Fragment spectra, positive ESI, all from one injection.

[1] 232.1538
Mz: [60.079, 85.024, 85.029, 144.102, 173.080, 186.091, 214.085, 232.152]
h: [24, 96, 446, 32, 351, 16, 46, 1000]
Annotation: Lipid: CAR 4:0 (C11H21NO4, [M+H]+). Retention time: 1.9 min.
Assigned peaks: 144.102 C7H14NO2+; 173.080 C8H13O4+; 232.152 precursor

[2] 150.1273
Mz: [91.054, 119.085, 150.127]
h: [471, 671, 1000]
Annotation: The ion is C10H16N+. Class: Benzene and substituted derivatives. Retention time: 2.3 min.
Assigned peaks: 91.054 C7H7+; 119.085 C9H11+; 150.127 precursor

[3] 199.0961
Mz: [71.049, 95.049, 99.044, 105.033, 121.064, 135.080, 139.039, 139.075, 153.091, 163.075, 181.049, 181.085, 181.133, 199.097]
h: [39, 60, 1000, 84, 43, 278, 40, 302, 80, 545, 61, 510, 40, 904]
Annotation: Likely formula C10H14O4 ([M+H]+, ion C10H15O4+). Retention time: 2.3 min.
Assigned peaks: 95.049 C6H7O+; 99.044 C5H7O2+; 105.033 C7H5O+; 121.064 C8H9O+; 135.080 C9H11O+; 139.039 C7H7O3+; 139.075 C8H11O2+; 153.091 C9H13O2+; 163.075 C10H11O2+; 181.085 C10H13O3+; 199.097 precursor
Possible structures for C10H14O4 [M+H]+ (probability): 1-(2-methyl-5-oxooxolan-2-yl)pentane-1,4-dione, CC(=O)CCC(=O)C1(C)CCC(=O)O1 20%; none of these 80%

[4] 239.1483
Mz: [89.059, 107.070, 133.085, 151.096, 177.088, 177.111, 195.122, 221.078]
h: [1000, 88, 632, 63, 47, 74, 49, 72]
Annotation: The ion is C10H23O6+. Class: Organooxygen compounds. May be an in-source fragment. Retention time: 2.0 min.
Assigned peaks: 89.059 C4H9O2+; 107.070 C4H11O3+; 133.085 C6H13O3+; 151.096 C6H15O4+; 177.111 C8H17O4+; 195.122 C8H19O5+

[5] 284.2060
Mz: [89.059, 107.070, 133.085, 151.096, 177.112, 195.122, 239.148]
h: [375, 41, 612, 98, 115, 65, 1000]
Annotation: Likely formula C12H26O6 ([M+NH4]+, ion C12H30NO6+). Class: Organooxygen compounds. Retention time: 2.0 min.
Assigned peaks: 89.059 C4H9O2+; 107.070 C4H11O3+; 133.085 C6H13O3+; 151.096 C6H15O4+; 195.122 C8H19O5+; 239.148 C10H23O6+
Possible structures for C12H26O6 [M+NH4]+ (probability): 3,6,9,12,15-Pentaoxaheptadecan-1-ol, CCOCCOCCOCCOCCOCCO 52%; none of these 48%

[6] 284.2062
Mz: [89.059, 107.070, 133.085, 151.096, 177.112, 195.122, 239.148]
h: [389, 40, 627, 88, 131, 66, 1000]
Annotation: Likely formula C12H26O6 ([M+NH4]+, ion C12H30NO6+). Class: Organooxygen compounds. Retention time: 2.2 min.
Assigned peaks: 89.059 C4H9O2+; 107.070 C4H11O3+; 133.085 C6H13O3+; 151.096 C6H15O4+; 195.122 C8H19O5+; 239.148 C10H23O6+
Possible structures for C12H26O6 [M+NH4]+ (probability): 3,6,9,12,15-Pentaoxaheptadecan-1-ol, CCOCCOCCOCCOCCOCCO 52%; none of these 48%

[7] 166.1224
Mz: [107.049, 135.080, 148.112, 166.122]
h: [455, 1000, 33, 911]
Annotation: The ion is C10H16NO+. Class: Benzene and substituted derivatives. Retention time: 2.3 min.
Assigned peaks: 107.049 C7H7O+; 135.080 C9H11O+; 166.122 precursor

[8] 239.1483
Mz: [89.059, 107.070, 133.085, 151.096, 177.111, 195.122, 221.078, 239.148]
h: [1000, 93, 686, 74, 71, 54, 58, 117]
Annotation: The ion is C10H23O6+. Class: Organooxygen compounds. May be an in-source fragment. Retention time: 2.2 min.
Assigned peaks: 89.059 C4H9O2+; 107.070 C4H11O3+; 133.085 C6H13O3+; 151.096 C6H15O4+; 177.111 C8H17O4+; 195.122 C8H19O5+; 239.148 precursor

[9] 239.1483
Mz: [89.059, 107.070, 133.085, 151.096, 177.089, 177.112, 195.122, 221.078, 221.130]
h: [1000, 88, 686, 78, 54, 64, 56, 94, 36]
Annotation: The ion is C10H23O6+. Class: Organooxygen compounds. May be an in-source fragment. Retention time: 1.9 min.
Assigned peaks: 89.059 C4H9O2+; 107.070 C4H11O3+; 133.085 C6H13O3+; 151.096 C6H15O4+; 177.112 C8H17O4+; 195.122 C8H19O5+

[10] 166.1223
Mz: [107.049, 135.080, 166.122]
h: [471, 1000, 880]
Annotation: The ion is C10H16NO+. Class: Benzene and substituted derivatives. Retention time: 2.3 min.
Assigned peaks: 107.049 C7H7O+; 135.080 C9H11O+; 166.122 precursor

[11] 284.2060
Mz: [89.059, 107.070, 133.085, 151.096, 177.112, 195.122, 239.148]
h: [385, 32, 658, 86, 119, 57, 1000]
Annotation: Likely formula C12H26O6 ([M+NH4]+, ion C12H30NO6+). Class: Organooxygen compounds. Retention time: 2.0 min.
Assigned peaks: 89.059 C4H9O2+; 133.085 C6H13O3+; 151.096 C6H15O4+; 195.122 C8H19O5+; 239.148 C10H23O6+
Possible structures for C12H26O6 [M+NH4]+ (probability): 3,6,9,12,15-Pentaoxaheptadecan-1-ol, CCOCCOCCOCCOCCOCCO 52%; none of these 48%

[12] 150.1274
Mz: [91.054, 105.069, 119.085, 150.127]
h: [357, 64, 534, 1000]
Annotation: The ion is C10H16N+. Class: Benzene and substituted derivatives. Retention time: 2.2 min.
Assigned peaks: 91.054 C7H7+; 105.069 C8H9+; 119.085 C9H11+; 150.127 precursor

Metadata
Source given for the study: environmental samples
Acquired on: LTQ Orbitrap Elite
Material: sea spray aerosol on filter
Study: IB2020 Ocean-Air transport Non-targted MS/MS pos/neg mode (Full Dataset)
